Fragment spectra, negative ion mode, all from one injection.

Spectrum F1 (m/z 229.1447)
[59.0127,5], [139.1116,7], [165.1284,6] [C11H17O-], [167.1438,269] [C11H19O-], [168.1473,19], [185.1546,8] [C11H21O2-], [211.1340,243] [C12H19O3-], [212.1375,21], [229.1448,999] [precursor].
Result: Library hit: Dodecanedioic acid; C12H22O4; [M-H]-; O=C(O)CCCCCCCCCCC(=O)O. Chain, branch and double-bond positions are not determined. Class: Fatty Acyls. CE 27.5.

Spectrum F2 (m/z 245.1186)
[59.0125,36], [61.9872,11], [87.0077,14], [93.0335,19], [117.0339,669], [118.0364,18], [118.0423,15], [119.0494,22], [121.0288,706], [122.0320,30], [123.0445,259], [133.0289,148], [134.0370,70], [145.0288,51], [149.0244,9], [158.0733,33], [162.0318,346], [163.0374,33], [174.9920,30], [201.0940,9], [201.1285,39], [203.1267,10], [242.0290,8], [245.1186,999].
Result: Unknown. CE 27.5.

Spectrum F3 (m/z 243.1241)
[57.0333,12], [59.0126,350], [61.9872,18], [71.0067,25], [71.0127,11], [71.0490,15], [83.0490,11], [99.0078,57], [125.0968,14], [127.1123,13], [139.1122,165] [C9H15O-], [155.1073,13], [163.1120,41], [165.0918,13], [171.1018,16], [181.1231,320] [C11H17O2-], [182.1262,17], [183.1023,392] [C10H15O3-], [184.1052,26], [199.0401,25], [199.1338,203] [C11H19O3-], [200.1370,15], [201.0196,20], [201.1133,34] [C10H17O4-], [207.1024,159] [C12H15O3-], [225.1133,456] [C12H17O4-], [226.1166,33], [243.1240,999] [precursor].
Result: Ion formula C12H19O5-; adduct and structure open. CE 27.5.

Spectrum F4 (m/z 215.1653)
[144.0086,15], [169.1594,45] [C11H21O-], [170.1623,5], [197.1543,15] [C12H21O2-], [213.1494,11], [215.1653,999] [precursor].
Result: Ion formula C12H23O3-; adduct and structure open. CE 27.5.

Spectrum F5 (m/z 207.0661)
[59.0127,193], [71.0125,10], [75.0075,20], [85.0284,12], [91.0179,11], [91.0292,34], [93.0336,30], [95.0493,26], [97.0399,10], [109.0397,11], [117.0184,21], [121.0285,58], [121.0397,11], [123.0445,65] [C7H7O2-], [129.0184,36], [136.0159,10], [147.0291,18], [147.0451,13], [149.0238,178] [C8H5O3-], [163.0029,11], [163.0395,20], [163.0759,15], [177.0190,999] [C9H5O4-], [178.0225,77], [191.0355,27] [C10H7O4-], [192.0427,969] [C10H8O4-•], [193.0465,69], [207.0665,274] [precursor].
Result: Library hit: Sinapaldehyde; C11H12O4; [M-H]-; COc1cc(C=CC=O)cc(OC)c1O. Belongs to Benzenoids > Phenols. CE 27.5.

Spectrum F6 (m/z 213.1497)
[59.0127,7], [65.0133,7], [106.0402,5], [151.1123,5], [171.0673,5], [183.1388,236] [C11H19O2-], [184.1420,24], [187.0622,9], [195.1389,206] [C12H19O2-], [196.1424,21], [211.1339,7], [213.1496,999] [precursor].
Result: Ion formula C12H21O3-; adduct and structure open. CE 27.5.

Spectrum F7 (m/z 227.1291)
[57.0333,16], [59.0124,5], [69.0334,5], [71.0489,5], [83.0490,14], [97.0648,13], [111.0808,38] [C7H11O-], [163.1120,6], [165.1281,251] [C11H17O-], [166.1309,21], [181.1234,6], [183.1388,253] [C11H19O2-], [184.1429,20], [209.1183,177] [C12H17O3-], [210.1216,21], [227.1290,999] [precursor].
Result: Ion formula C12H19O4-; adduct and structure open. Likely class: Fatty Acyls. CE 27.5.

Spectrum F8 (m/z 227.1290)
[80.0256,16], [81.0335,17], [83.0492,52], [84.0207,37], [135.0808,10], [163.1124,49] [C11H15O-], [165.1281,42] [C11H17O-], [191.1072,14], [209.1182,999] [C12H17O3-], [210.1216,110], [227.1290,40] [precursor].
Result: Ion formula C12H19O4-; adduct and structure open. CE 27.5.

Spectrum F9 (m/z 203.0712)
[59.0127,192], [61.9871,20], [71.0127,30], [73.0283,16], [85.0283,14], [97.0285,15], [103.9196,14], [119.0494,14], [143.0496,999] [C10H7O-], [144.0526,86], [158.0366,24], [159.0440,15], [159.0805,22], [175.0391,14], [175.0760,16], [176.0473,25], [188.0480,15], [203.0712,670] [precursor].
Result: Ion formula C12H11O3-; adduct and structure open. CE 27.5.

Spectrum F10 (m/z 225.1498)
[57.0334,8], [59.0127,59], [60.9919,14], [61.9871,24], [83.0492,15], [93.0336,14], [97.0281,9], [109.0650,10], [137.0237,14], [151.1121,9], [153.1280,76] [C10H17O-], [154.1324,10], [163.1122,10], [163.1490,19] [C12H19-], [165.0188,10], [171.1385,23] [C10H19O2-], [181.1233,17] [C11H17O2-], [189.1280,11] [C13H17O-], [195.0297,14], [195.1389,89] [C12H19O2-], [197.1182,73] [C11H17O3-], [197.1542,42] [C12H21O2-], [198.1214,10], [207.1023,17], [207.1390,237] [C13H19O2-], [208.1421,24], [210.0533,11], [225.1497,999] [precursor].
Result: Ion formula C13H21O3-; adduct and structure open. CE 27.5.

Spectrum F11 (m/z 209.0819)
[59.0127,23], [65.0021,15], [93.0335,6], [95.0131,7], [97.0285,13], [111.0443,68], [121.0288,309], [122.0320,20], [123.0079,10], [124.0158,153], [124.0397,17], [125.0195,6], [137.0239,7], [139.0394,29] [C7H7O3-], [152.0109,528] [C7H4O4-•], [153.0144,30], [161.0237,13], [165.0191,39] [C8H5O4-], [165.0915,6], [166.0268,16], [176.0475,29], [177.0551,11], [179.0347,30] [C9H7O4-], [191.0712,11], [194.0217,8], [194.0582,354] [C10H10O4-•], [195.0614,31], [209.0819,999] [precursor].
Result: Ion formula C11H13O4-; adduct and structure open. CE 27.5.

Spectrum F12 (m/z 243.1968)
[59.0126,24], [67.0179,7], [82.0287,8], [99.9247,8], [110.0239,15], [111.0079,7], [195.1750,47] [C13H23O-], [196.1778,7], [197.1909,667] [C13H25O-], [198.1941,68], [225.1863,13], [241.1818,7], [243.1968,999] [precursor].
Result: Ion formula C14H27O3-; adduct and structure open. Likely class: Fatty Acyls. CE 27.5.

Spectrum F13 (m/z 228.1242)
[83.0489,11], [85.0648,15], [114.0912,11], [156.1388,148] [C9H18NO-], [184.1340,999] [C10H18NO2-], [185.1376,75], [228.1242,45] [precursor].
Result: Likely formula C11H19NO4 ([M-H]-, ion C11H18NO4-). CE 27.5.

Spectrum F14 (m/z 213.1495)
[59.0127,6], [70.9617,6], [165.1278,6], [183.1387,248] [C11H19O2-], [184.1422,23], [195.1389,221] [C12H19O2-], [196.1422,19], [211.1339,5], [213.1495,999] [precursor].
Result: Ion formula C12H21O3-; adduct and structure open. CE 27.5.

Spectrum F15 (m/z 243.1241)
[57.0333,12], [59.0126,350], [61.9872,18], [71.0067,25], [71.0127,11], [71.0490,15], [83.0490,11], [99.0078,57], [125.0968,14], [127.1123,13], [139.1122,165] [C9H15O-], [155.1073,13], [163.1120,41], [165.0918,13], [171.1018,16], [181.1231,320] [C11H17O2-], [182.1262,17], [183.1023,392] [C10H15O3-], [184.1052,26], [199.0401,25], [199.1338,203] [C11H19O3-], [200.1370,15], [201.0196,20], [201.1133,34] [C10H17O4-], [207.1024,159] [C12H15O3-], [225.1133,456] [C12H17O4-], [226.1166,33], [243.1240,999] [precursor].
Result: Ion formula C12H19O5-; adduct and structure open. CE 27.5.

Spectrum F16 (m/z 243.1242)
[52.9031,5], [59.0125,21], [61.9869,8], [71.0490,20], [83.0494,8], [97.0285,25], [97.0650,13], [99.0079,106], [109.0648,13], [110.0365,11], [125.0965,34], [142.0263,6], [153.1289,6], [155.1434,11], [163.1123,40] [C11H15O-], [181.1229,130] [C11H17O2-], [182.1261,9], [197.1178,6] [C11H17O3-], [199.1339,231] [C11H19O3-], [200.1367,19], [207.1027,229] [C12H15O3-], [208.1055,15], [225.1133,438] [C12H17O4-], [226.0981,5], [226.1163,33], [229.0747,8], [243.1241,999] [precursor].
Result: [M-H]- of 4-Oxododecanedioic acid (C12H20O5); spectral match. O=C(O)CCCCCCCC(=O)CCC(=O)O. Class: Organic acids and derivatives > Keto acids and derivatives. CE 27.5.

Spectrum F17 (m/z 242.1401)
[61.9871,14], [82.0651,20], [100.0759,14], [101.0598,12], [170.1547,125] [C10H20NO-], [171.1578,10], [198.1498,999] [C11H20NO2-], [199.1532,85], [242.1404,48] [precursor].
Result: Likely formula C12H21NO4 ([M-H]-, ion C12H20NO4-). Likely class: Carboxylic acids and derivatives. CE 27.5.

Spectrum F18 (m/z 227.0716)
[95.0493,25], [123.0445,81] [C7H7O2-], [182.0732,28], [183.0813,999] [C13H11O-], [183.1362,13], [184.0847,106], [209.1179,18], [227.0716,556] [precursor].
Result: Likely formula C14H12O3 ([M-H]-, ion C14H11O3-). Likely class: Benzene and substituted derivatives. CE 27.5.

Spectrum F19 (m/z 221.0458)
[55.0177,98], [59.0127,570], [71.0126,20], [73.0285,18], [85.0285,10], [101.0236,17], [130.0657,13], [131.0496,76] [C9H7O-], [133.0653,999] [C9H9O-], [134.0686,71], [159.0448,116] [C10H7O2-], [161.0453,52], [177.0554,55] [C10H9O3-], [194.0827,10], [203.0351,38], [221.0460,98] [precursor].
Result: Likely formula C11H10O5 ([M-H]-, ion C11H9O5-). CE 27.5.
Chance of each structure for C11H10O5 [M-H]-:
- 2-Succinylbenzoate, O=C(O)CCC(=O)c1ccccc1C(=O)O: 44%
- other: 56%

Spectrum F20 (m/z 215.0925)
[57.0334,60], [59.0127,190], [61.9872,145], [65.9972,28], [71.0127,45], [71.0491,103], [73.0285,24], [81.0337,30], [83.0491,30], [89.0233,36], [97.0649,36], [99.0078,81], [99.0442,64], [101.0235,285], [109.0650,53], [113.0599,160], [125.0968,24], [135.0806,77], [144.0085,276], [153.0915,999] [C9H13O2-], [154.0954,90], [169.0863,75], [171.0189,53], [171.1022,460] [C9H15O3-], [172.1066,24], [173.0465,36], [197.0815,156] [C10H13O4-], [215.0923,985] [precursor].
Result: Ion formula C10H15O5-; adduct and structure open. CE 27.5.

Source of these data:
Organism listed for the study: Solidago canadensis
Acquired on: Q Exactive
Data set: Reference metabolome of Solidago canadensis, several tissues, redundant spectra removed
